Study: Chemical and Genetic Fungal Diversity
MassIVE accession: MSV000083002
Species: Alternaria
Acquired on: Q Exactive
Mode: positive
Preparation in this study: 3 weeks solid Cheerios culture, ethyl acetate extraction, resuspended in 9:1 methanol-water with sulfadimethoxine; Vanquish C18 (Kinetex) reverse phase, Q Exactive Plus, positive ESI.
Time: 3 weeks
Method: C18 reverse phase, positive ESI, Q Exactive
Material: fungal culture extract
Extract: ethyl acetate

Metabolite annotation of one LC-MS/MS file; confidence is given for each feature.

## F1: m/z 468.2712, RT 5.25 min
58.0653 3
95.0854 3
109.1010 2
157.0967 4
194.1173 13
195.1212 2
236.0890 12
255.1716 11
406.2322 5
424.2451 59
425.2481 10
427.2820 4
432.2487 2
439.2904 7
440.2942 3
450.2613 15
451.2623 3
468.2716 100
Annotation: C26H39NNaO5+; most likely C26H39NO5 as [M+Na]+. No structure assigned. Confidence 0.92.
Annotated peaks: 468.2716: C26H39NNaO5+ (precursor) | 450.2613: C26H37NNaO4+ (H2O lost) | 424.2451: C24H35NNaO4+ (C2H4O lost) | 255.1716: C16H24NaO+ | 236.0890: C10H15NNaO4+ | 194.1173: C11H16NO2+ | 95.0854: C7H11+ | 58.0653: C3H8N+

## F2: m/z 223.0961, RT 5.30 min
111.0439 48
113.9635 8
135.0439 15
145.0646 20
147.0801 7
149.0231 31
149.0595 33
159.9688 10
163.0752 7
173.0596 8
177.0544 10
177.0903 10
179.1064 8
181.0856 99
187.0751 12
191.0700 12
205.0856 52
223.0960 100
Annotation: The ion is C12H15O4+. Confidence 1.00.
Annotated peaks: 223.0960: C12H15O4+ (precursor) | 205.0856: C12H13O3+ (H2O lost) | 191.0700: C11H11O3+ (CH4O lost) | 187.0751: C12H11O2+ (2 H2O lost) | 181.0856: C10H13O3+ (C2H2O lost) | 179.1064: C11H15O2+ (CO2 lost) | 177.0903: C11H13O2+ (CH2O2 lost) | 177.0544: C10H9O3+ (C2H6O lost) | 173.0596: C11H9O2+ (CH6O2 lost) | 163.0752: C10H11O2+ (C2H4O2 lost) | 149.0595: C9H9O2+ (C3H6O2 lost) | 149.0231: C8H5O3+ (C4H10O lost) | 147.0801: C10H11O+ (C2H4O3 lost) | 145.0646: C10H9O+ (C2H6O3 lost) | 135.0439: C8H7O2+ (C4H8O2 lost) | 111.0439: C6H7O2+

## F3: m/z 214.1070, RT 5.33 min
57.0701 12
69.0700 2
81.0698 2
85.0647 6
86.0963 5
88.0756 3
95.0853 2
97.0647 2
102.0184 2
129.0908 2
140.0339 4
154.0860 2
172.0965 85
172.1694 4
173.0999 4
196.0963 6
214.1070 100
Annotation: The ion is C10H16NO4+. Confidence 1.00.
Annotated peaks: 214.1070: C10H16NO4+ (precursor) | 196.0963: C10H14NO3+ (H2O lost) | 172.0965: C8H14NO3+ (C2H2O lost) | 140.0339: C6H6NO3+ (C4H10O lost) | 86.0963: C5H12N+ | 85.0647: C5H9O+ | 57.0701: C4H9+

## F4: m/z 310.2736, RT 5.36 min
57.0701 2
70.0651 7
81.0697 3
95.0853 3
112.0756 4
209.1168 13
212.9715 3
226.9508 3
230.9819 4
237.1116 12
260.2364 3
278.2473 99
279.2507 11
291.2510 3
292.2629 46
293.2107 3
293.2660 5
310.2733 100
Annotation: The ion is C19H36NO2+. Confidence 0.99.
Annotated peaks: 310.2733: C19H36NO2+ (precursor) | 292.2629: C19H34NO+ (H2O lost) | 278.2473: C18H32NO+ (CH4O lost) | 112.0756: C6H10NO+ | 70.0651: C4H8N+

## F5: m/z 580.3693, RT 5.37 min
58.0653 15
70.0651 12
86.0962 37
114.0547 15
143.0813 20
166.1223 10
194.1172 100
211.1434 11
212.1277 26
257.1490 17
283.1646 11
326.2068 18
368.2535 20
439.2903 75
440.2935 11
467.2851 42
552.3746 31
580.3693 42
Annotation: Formula C29H49N5O7, ion [M+H]+. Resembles destruxin B2 (CC(C)CC1OC(=O)CCNC(=O)C(C)N(C)C(=O)C(C(C)C)N(C)C(=O)C(C(C)C)NC(=O)C2CCCN2C1=O) but not peak for peak; possibly an isomer. Belongs to Organic acids and derivatives / Peptidomimetics.
Annotated peaks: 580.3693: C29H50N5O7+ (precursor) | 467.2851: C23H39N4O6+ | 439.2903: C22H39N4O5+ | 368.2535: C19H34N3O4+ | 283.1646: C14H23N2O4+ | 212.1277: C11H18NO3+ | 211.1434: C11H19N2O2+ | 194.1172: C11H16NO2+ | 114.0547: C5H8NO2+ | 86.0962: C5H12N+ | 70.0651: C4H8N+ | 58.0653: C3H8N+

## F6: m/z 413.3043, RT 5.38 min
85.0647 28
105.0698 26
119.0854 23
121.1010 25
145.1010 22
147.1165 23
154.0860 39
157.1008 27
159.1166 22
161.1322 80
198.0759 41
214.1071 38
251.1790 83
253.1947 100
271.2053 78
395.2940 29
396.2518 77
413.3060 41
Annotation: The ion is C27H41O3+. Confidence 0.99.
Annotated peaks: 413.3060: C27H41O3+ (precursor) | 395.2940: C27H39O2+ (H2O lost) | 271.2053: C19H27O+ | 253.1947: C19H25+ | 251.1790: C19H23+ | 161.1322: C12H17+ | 159.1166: C12H15+ | 157.1008: C12H13+ | 147.1165: C11H15+ | 145.1010: C11H13+ | 121.1010: C9H13+ | 119.0854: C9H11+ | 105.0698: C8H9+ | 85.0647: C5H9O+

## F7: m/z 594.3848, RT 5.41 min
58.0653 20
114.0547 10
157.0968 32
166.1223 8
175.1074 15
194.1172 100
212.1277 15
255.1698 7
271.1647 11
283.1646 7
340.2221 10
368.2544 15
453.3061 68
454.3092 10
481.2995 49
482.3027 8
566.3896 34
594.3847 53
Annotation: C30H52N5O7+; most likely C30H51N5O7 as [M+H]+. No structure assigned. Likely class: Peptidomimetics. Confidence 1.00.
Candidates for C30H51N5O7 [M+H]+, with the chance of each: Destruxin B, CCC(C)C1N=C(O)C2CCCN2C(=O)C(CC(C)C)OC(=O)CCN=C(O)C(C)N(C)C(=O)C(C(C)C)N(C)C1=O, p=11% | Bursaphelocide-B, CCC(C)C1N=C(O)C2CCCN2C(=O)C(C(C)CC)OC(=O)CCN=C(O)C(C)N(C)C(=O)C(C(C)C)N(C)C1=O, p=4% | none of these, p=85%
Annotated peaks: 594.3847: C30H52N5O7+ (precursor) | 566.3896: C29H52N5O6+ (CO lost) | 481.2995: C24H41N4O6+ | 453.3061: C23H41N4O5+ | 368.2544: C19H34N3O4+ | 340.2221: C17H30N3O4+ | 283.1646: C14H23N2O4+ | 271.1647: C13H23N2O4+ | 255.1698: C13H23N2O3+ | 212.1277: C11H18NO3+ | 194.1172: C11H16NO2+ | 175.1074: C7H15N2O3+ | 166.1223: C10H16NO+ | 157.0968: C7H13N2O2+ | 114.0547: C5H8NO2+ | 58.0653: C3H8N+

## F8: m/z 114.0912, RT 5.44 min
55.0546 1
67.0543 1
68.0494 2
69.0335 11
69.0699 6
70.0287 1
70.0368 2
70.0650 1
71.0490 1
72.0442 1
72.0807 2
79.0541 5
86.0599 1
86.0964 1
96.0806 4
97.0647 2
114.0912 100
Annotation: The ion is C6H12NO+. Confidence 1.00.
Annotated peaks: 114.0912: C6H12NO+ (precursor) | 97.0647: C6H9O+ (NH3 lost) | 96.0806: C6H10N+ (H2O lost) | 86.0964: C5H12N+ (CO lost) | 86.0599: C4H8NO+ (C2H4 lost) | 79.0541: C6H7+ (H2O + NH3 lost) | 72.0807: C4H10N+ (C2H2O lost) | 72.0442: C3H6NO+ (C3H6 lost) | 71.0490: C4H7O+ (C2H5N lost) | 70.0650: C4H8N+ (C2H4O lost) | 70.0287: C3H4NO+ (C3H8 lost) | 69.0699: C5H9+ (CH3NO lost) | 69.0335: C4H5O+ (C2H7N lost) | 68.0494: C4H6N+ (C2H6O lost) | 67.0543: C5H7+ (CH5NO lost) | 55.0546: C4H7+ (C2H5NO lost)
